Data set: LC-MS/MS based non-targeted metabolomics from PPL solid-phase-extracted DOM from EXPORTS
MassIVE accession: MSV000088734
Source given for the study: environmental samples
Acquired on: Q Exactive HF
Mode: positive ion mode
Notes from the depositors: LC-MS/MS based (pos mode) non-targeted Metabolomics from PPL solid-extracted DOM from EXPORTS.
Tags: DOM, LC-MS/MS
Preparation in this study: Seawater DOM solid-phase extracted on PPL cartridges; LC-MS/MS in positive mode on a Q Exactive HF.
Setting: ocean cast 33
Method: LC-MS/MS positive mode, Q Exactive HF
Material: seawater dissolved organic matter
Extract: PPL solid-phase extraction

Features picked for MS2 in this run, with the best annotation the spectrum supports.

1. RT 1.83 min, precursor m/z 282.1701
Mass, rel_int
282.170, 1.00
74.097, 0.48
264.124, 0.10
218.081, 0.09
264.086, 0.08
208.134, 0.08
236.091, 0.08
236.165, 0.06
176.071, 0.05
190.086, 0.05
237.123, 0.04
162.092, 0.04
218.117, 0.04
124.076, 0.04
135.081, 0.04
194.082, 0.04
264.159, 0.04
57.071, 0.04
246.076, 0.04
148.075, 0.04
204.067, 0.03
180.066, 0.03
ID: Ion formula C15H24NO4+; adduct and structure open. (p = 0.99).
Annotated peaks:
282.170 C15H24NO4+ (precursor)
236.165 C14H22NO2+ (loss of CH2O2)
208.134 C12H18NO2+ (loss of C3H6O2)
194.082 C10H12NO3+ (loss of C5H12O)
180.066 C9H10NO3+ (loss of C6H14O)
162.092 C10H12NO+ (loss of C5H12O3)
148.075 C9H10NO+ (loss of C6H14O3)
135.081 C9H11O+ (loss of C6H13NO3)
124.076 C7H10NO+ (loss of C8H14O3)
74.097 C4H12N+
57.071 C4H9+

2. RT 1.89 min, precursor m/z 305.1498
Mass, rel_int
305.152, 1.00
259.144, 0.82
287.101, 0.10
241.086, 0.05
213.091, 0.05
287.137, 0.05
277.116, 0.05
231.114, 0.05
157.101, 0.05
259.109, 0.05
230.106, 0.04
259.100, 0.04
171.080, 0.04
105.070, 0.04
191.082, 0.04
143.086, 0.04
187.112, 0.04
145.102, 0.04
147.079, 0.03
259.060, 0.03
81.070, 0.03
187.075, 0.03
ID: Ion formula C16H21N2O4+; adduct and structure open. (p = 0.95).
Annotated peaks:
305.152 C16H21N2O4+ (precursor)
259.144 C15H19N2O2+ (loss of CH2O2)
259.109 C14H15N2O3+ (loss of C2H6O)
231.114 C13H15N2O2+ (loss of C3H6O2)
213.091 C14H13O2+ (loss of C2H8N2O2)
191.082 C10H11N2O2+ (loss of C6H10O2)
187.112 C13H15O+ (loss of C3H6N2O3)
171.080 C12H11O+ (loss of C4H10N2O3)
157.101 C12H13+ (loss of C4H8N2O4)
145.102 C11H13+ (loss of C5H8N2O4)
143.086 C11H11+ (loss of C5H10N2O4)
105.070 C8H9+

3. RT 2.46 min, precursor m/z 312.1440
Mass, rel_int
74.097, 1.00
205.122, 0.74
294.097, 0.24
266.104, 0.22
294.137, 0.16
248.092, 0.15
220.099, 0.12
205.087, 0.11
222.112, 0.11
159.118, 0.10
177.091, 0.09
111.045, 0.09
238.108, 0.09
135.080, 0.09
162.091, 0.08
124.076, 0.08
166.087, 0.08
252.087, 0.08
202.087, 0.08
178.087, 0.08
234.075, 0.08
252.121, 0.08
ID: Ion formula C15H22NO6+; adduct and structure open. (p = 0.99).
Possible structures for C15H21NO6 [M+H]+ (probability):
Domoic acid, CC(=CC=CC(C)C(=O)O)C1CNC(C(=O)O)C1CC(=O)O, p=9%
CC(C)CC(NC(Cc1ccc(O)c(O)c1)C(=O)O)C(=O)O, p=6%
O=C(O)CC(C(=O)O)N(C(=O)C1CCCCC1)C(=O)C1CC1 (in silico), p=3%
not listed, p=82%
Annotated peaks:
266.104 C13H16NO5+ (loss of C2H6O)
252.087 C12H14NO5+ (loss of C3H8O)
248.092 C13H14NO4+ (loss of C2H8O2)
238.108 C12H16NO4+ (loss of C3H6O2)
205.122 C13H17O2+ (loss of C2H5NO4)
205.087 C12H13O3+ (loss of C3H9NO3)
202.087 C12H12NO2+ (loss of C3H10O4)
178.087 C10H12NO2+ (loss of C5H10O4)
177.091 C11H13O2+ (loss of C4H9NO4)
166.087 C9H12NO2+ (loss of C6H10O4)
159.118 C12H15+ (loss of C3H7NO6)
135.080 C9H11O+ (loss of C6H11NO5)
124.076 C7H10NO+ (loss of C8H12O5)
111.045 C6H7O2+
74.097 C4H12N+

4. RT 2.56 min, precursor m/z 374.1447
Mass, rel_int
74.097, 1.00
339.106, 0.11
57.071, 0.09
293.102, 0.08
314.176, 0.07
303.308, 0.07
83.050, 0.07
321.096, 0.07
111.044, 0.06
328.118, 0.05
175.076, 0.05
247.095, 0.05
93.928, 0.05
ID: Ion formula C16H24NO9+; adduct and structure open. This ion alone may not settle the call. (p = 0.94).
Annotated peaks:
293.102 C15H17O6+ (loss of CH7NO3)
175.076 C11H11O2+ (loss of C5H13NO7)
111.044 C6H7O2+
83.050 C5H7O+
74.097 C4H12N+
57.071 C4H9+

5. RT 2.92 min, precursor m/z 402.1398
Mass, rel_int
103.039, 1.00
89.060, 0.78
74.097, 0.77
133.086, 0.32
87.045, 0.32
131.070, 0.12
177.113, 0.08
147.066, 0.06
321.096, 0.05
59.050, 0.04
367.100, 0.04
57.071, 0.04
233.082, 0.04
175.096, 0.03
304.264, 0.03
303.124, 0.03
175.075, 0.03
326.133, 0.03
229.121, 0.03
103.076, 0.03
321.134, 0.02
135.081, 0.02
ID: Best ion formula, uncertain: C17H24NO10+. This ion alone may not settle the call. (p = 0.70).
Annotated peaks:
177.113 C8H17O4+
147.066 C6H11O4+
133.086 C6H13O3+
131.070 C6H11O3+
103.039 C4H7O3+
89.060 C4H9O2+
87.045 C4H7O2+
74.097 C4H12N+
59.050 C3H7O+

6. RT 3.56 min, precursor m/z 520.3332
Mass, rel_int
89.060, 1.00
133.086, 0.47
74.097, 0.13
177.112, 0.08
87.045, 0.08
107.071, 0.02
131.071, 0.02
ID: Ion formula C22H50NO12+; adduct and structure open. (p = 0.98).
Annotated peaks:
177.112 C8H17O4+
133.086 C6H13O3+
89.060 C4H9O2+
87.045 C4H7O2+

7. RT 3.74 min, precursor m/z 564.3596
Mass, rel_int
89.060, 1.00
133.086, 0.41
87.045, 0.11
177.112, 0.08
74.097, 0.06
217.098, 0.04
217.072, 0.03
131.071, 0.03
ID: Ion formula C24H54NO13+; adduct and structure open. (p = 1.00).
Annotated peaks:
177.112 C8H17O4+
133.086 C6H13O3+
89.060 C4H9O2+
87.045 C4H7O2+

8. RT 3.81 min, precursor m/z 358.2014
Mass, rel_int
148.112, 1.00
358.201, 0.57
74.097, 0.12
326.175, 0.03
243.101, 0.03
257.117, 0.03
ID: Best ion formula, uncertain: C21H28NO4+. (p = 0.87).
Annotated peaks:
358.201 C21H28NO4+ (precursor)
148.112 C10H14N+
74.097 C4H12N+

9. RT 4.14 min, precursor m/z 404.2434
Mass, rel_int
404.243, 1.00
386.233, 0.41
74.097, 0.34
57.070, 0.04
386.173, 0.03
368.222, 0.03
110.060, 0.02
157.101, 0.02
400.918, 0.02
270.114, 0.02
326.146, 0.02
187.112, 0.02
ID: Level 4: C23H33NO5 | [M+H]+.
Annotated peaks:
404.243 C23H34NO5+ (precursor)
386.233 C23H32NO4+ (loss of H2O)
368.222 C23H30NO3+ (loss of 2 H2O)
187.112 C13H15O+
157.101 C12H13+
110.060 C6H8NO+
74.097 C4H12N+
57.070 C4H9+

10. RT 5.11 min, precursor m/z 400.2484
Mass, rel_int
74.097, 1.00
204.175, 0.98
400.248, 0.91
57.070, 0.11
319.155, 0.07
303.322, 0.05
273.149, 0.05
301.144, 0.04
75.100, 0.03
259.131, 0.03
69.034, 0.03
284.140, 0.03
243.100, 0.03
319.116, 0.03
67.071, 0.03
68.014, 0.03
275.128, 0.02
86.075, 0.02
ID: Formula C24H33NO4 ([M+H]+), rings plus double bonds: 9. No structure assigned.
Annotated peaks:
400.248 C24H34NO4+ (precursor)
273.149 C17H21O3+ (loss of C7H13NO)
204.175 C14H22N+ (loss of C10H12O4)
74.097 C4H12N+
57.070 C4H9+

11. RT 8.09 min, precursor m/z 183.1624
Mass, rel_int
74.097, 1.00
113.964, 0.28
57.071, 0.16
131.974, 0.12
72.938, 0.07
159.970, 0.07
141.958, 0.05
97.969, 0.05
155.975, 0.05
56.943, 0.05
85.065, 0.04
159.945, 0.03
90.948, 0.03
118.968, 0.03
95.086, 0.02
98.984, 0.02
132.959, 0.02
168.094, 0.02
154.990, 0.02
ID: No annotation.

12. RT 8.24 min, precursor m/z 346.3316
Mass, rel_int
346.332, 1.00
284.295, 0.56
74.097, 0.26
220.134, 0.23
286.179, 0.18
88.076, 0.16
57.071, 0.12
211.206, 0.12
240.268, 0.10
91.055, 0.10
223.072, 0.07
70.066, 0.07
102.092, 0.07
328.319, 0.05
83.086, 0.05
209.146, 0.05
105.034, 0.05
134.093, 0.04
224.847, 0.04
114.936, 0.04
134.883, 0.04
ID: Ion formula C20H44NO3+; adduct and structure open. (p = 1.00).
Annotated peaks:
346.332 C20H44NO3+ (precursor)
284.295 C18H38NO+ (loss of C2H6O2)
91.055 C7H7+
83.086 C6H11+
57.071 C4H9+
